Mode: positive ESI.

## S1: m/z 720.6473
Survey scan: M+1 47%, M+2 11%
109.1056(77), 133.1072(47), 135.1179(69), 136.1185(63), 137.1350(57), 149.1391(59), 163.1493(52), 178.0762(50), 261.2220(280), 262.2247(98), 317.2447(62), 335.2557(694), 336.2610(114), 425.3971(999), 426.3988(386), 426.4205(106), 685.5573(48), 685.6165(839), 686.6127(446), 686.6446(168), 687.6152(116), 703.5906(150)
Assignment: Ion formula C45H86NO5+; adduct and structure open. Class: Glycerolipids. Confidence 1.00. Retention time: 7.0 min. Collision energy 20.
Peak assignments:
- 135.1179: C10H15+
- 163.1493: C12H19+
- 261.2220: C18H29O+
- 317.2447: C21H33O2+
- 335.2557: C21H35O3+
- 425.3971: C27H53O3+
- 685.6165: C45H81O4+
- 686.6127: C44H80NO4+

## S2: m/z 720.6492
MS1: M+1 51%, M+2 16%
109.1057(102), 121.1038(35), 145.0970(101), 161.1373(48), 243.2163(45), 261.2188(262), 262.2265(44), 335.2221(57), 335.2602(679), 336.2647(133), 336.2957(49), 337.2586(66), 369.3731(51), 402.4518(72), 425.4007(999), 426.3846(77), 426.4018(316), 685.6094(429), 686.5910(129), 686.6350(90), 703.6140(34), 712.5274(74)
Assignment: Fragments are those of a diacylglycerol. Mass fits DG 18:3_24:0, C45H82O5, as [M+NH4]+. Retention time: 7.0 min. Collision energy 20.
Peak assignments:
- 261.2188: C18H29O+
- 335.2221: C20H31O4+
- 335.2602: C21H35O3+
- 369.3731: C24H49O2+
- 425.4007: C27H53O3+
- 685.6094: C45H81O4+

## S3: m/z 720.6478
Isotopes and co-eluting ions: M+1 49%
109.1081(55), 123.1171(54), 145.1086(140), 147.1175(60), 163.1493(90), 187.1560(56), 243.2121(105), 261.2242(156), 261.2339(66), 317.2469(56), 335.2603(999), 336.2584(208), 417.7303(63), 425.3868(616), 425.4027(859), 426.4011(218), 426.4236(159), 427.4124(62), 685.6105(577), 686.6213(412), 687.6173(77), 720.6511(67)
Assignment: Ion formula C45H86NO5+; adduct and structure open. Class: Glycerolipids. Confidence 1.00. Retention time: 7.0 min. Collision energy 20.
Peak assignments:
- 123.1171: C9H15+
- 147.1175: C11H15+
- 163.1493: C12H19+
- 243.2121: C18H27+
- 317.2469: C21H33O2+
- 425.4027: C27H53O3+
- 427.4124: C27H55O3+
- 685.6105: C45H81O4+
- 720.6511: C45H86NO5+ precursor

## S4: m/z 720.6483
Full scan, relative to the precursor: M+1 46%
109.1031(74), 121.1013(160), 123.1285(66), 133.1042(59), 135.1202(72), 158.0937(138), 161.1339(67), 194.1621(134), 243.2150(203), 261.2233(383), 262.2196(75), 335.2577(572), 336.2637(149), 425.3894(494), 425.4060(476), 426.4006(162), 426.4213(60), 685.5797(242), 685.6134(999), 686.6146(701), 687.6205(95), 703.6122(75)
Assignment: Ion formula C45H86NO5+; adduct and structure open. Class: Glycerolipids. Confidence 1.00. Retention time: 7.0 min. Collision energy 20.
Peak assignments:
- 121.1013: C9H13+
- 161.1339: C12H17+
- 261.2233: C18H29O+
- 335.2577: C21H35O3+
- 685.6134: C45H81O4+
- 686.6146: C44H80NO4+

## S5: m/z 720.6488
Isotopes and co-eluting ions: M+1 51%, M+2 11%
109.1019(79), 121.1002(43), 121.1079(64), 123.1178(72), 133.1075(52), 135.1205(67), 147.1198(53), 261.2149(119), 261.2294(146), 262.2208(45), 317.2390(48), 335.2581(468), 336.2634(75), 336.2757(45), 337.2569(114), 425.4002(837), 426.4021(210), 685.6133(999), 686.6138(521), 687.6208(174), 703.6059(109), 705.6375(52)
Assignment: Ion formula C45H86NO5+; adduct and structure open. Class: Glycerolipids. Confidence 1.00. Retention time: 7.0 min. Collision energy 20.
Peak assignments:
- 109.1019: C8H13+
- 121.1002: C9H13+
- 123.1178: C9H15+
- 335.2581: C21H35O3+
- 336.2757: C17H38NO5+
- 425.4002: C27H53O3+
- 685.6133: C45H81O4+
- 686.6138: C44H80NO4+

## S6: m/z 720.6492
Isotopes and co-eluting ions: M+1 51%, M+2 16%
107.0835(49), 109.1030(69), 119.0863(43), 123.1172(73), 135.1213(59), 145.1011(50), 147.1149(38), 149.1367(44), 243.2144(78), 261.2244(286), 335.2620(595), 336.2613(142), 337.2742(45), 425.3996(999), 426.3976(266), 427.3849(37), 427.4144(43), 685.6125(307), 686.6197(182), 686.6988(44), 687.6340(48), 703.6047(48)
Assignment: Ion formula C45H86NO5+; adduct and structure open. Class: Glycerolipids. Confidence 1.00. Retention time: 7.0 min. Collision energy 20.
Peak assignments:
- 119.0863: C9H11+
- 123.1172: C9H15+
- 145.1011: C11H13+
- 337.2742: C21H37O3+
- 425.3996: C27H53O3+
- 426.3976: C26H52NO3+
- 427.4144: C27H55O3+
- 685.6125: C45H81O4+

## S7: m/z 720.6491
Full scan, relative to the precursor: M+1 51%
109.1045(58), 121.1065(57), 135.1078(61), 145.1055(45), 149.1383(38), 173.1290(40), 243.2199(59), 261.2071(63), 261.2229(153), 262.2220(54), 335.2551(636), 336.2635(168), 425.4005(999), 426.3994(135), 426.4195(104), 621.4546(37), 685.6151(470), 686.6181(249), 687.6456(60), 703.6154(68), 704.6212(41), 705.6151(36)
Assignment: Lipid: DG 18:3_24:0 (C45H82O5, [M+NH4]+). Retention time: 7.0 min. Collision energy 20.
Peak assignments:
- 261.2071: C14H29O4+
- 261.2229: C18H29O+
- 335.2551: C21H35O3+
- 425.4005: C27H53O3+
- 685.6151: C45H81O4+
- 704.6212: C44H82NO5+

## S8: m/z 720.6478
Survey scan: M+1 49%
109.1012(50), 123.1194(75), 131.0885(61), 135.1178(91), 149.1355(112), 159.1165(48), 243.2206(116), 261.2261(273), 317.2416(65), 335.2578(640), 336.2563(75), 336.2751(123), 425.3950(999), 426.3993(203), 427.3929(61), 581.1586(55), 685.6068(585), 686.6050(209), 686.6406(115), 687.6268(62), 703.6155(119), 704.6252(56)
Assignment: Ion formula C45H86NO5+; adduct and structure open. Class: Glycerolipids. Confidence 1.00. Retention time: 7.0 min. Collision energy 20.
Peak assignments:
- 109.1012: C8H13+
- 135.1178: C10H15+
- 159.1165: C12H15+
- 335.2578: C21H35O3+
- 336.2563: C20H34NO3+
- 336.2751: C17H38NO5+
- 425.3950: C27H53O3+
- 685.6068: C45H81O4+
- 686.6050: C44H80NO4+
- 704.6252: C44H82NO5+

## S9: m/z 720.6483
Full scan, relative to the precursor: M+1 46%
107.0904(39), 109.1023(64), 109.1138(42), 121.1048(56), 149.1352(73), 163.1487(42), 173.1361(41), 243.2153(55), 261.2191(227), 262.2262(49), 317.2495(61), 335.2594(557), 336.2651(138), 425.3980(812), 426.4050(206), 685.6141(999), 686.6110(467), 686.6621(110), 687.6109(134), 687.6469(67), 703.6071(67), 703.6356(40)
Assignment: Ion formula C45H86NO5+; adduct and structure open. Class: Glycerolipids. Confidence 1.00. Retention time: 7.0 min. Collision energy 20.
Peak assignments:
- 109.1023: C8H13+
- 163.1487: C12H19+
- 261.2191: C18H29O+
- 317.2495: C21H33O2+
- 335.2594: C21H35O3+
- 425.3980: C27H53O3+
- 685.6141: C45H81O4+
- 686.6110: C44H80NO4+

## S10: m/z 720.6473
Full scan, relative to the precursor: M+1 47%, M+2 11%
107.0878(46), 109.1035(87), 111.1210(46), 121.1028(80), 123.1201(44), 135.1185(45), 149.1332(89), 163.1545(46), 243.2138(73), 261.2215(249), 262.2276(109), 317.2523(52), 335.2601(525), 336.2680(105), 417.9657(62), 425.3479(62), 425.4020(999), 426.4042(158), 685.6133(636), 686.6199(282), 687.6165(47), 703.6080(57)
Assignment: Level 3: DG 18:3_24:0 | C45H82O5 | [M+NH4]+. Retention time: 7.0 min. Collision energy 20.
Peak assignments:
- 121.1028: C9H13+
- 135.1185: C10H15+
- 149.1332: C11H17+
- 261.2215: C18H29O+
- 335.2601: C21H35O3+
- 336.2680: C24H34N+
- 425.4020: C27H53O3+
- 685.6133: C45H81O4+

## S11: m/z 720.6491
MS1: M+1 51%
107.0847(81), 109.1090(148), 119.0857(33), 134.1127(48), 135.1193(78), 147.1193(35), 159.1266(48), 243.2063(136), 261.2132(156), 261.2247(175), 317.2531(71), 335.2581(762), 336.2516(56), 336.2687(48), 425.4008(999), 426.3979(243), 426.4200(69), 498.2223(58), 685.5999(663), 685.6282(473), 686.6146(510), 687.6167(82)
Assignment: Ion formula C45H86NO5+; adduct and structure open. Class: Glycerolipids. Confidence 0.99. Retention time: 7.0 min. Collision energy 20.
Peak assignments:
- 107.0847: C8H11+
- 335.2581: C21H35O3+
- 336.2516: C20H34NO3+
- 336.2687: C24H34N+
- 425.4008: C27H53O3+
- 426.3979: C26H52NO3+
- 686.6146: C44H80NO4+

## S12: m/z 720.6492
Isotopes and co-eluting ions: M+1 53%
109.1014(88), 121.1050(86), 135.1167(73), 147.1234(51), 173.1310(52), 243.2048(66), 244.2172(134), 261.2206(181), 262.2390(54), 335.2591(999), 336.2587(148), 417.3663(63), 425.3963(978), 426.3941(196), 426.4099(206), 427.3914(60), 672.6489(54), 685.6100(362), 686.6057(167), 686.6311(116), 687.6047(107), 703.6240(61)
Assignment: Level 3: DG 18:3_24:0 | C45H82O5 | [M+NH4]+. Retention time: 7.0 min. Collision energy 20.
Peak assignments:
- 109.1014: C8H13+
- 135.1167: C10H15+
- 173.1310: C13H17+
- 261.2206: C18H29O+
- 262.2390: C14H32NO3+
- 335.2591: C21H35O3+
- 425.3963: C27H53O3+
- 426.3941: C26H52NO3+
- 685.6100: C45H81O4+
- 686.6057: C44H80NO4+
- 703.6240: C45H83O5+

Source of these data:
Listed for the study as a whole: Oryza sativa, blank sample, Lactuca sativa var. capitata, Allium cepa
MS platform: Waters Xevo G2 Q-Tof
Run details: organism: Cucurbita pepo var. melopepo; tissue: fruit storage parenchyma(fruit flesh)
Dataset: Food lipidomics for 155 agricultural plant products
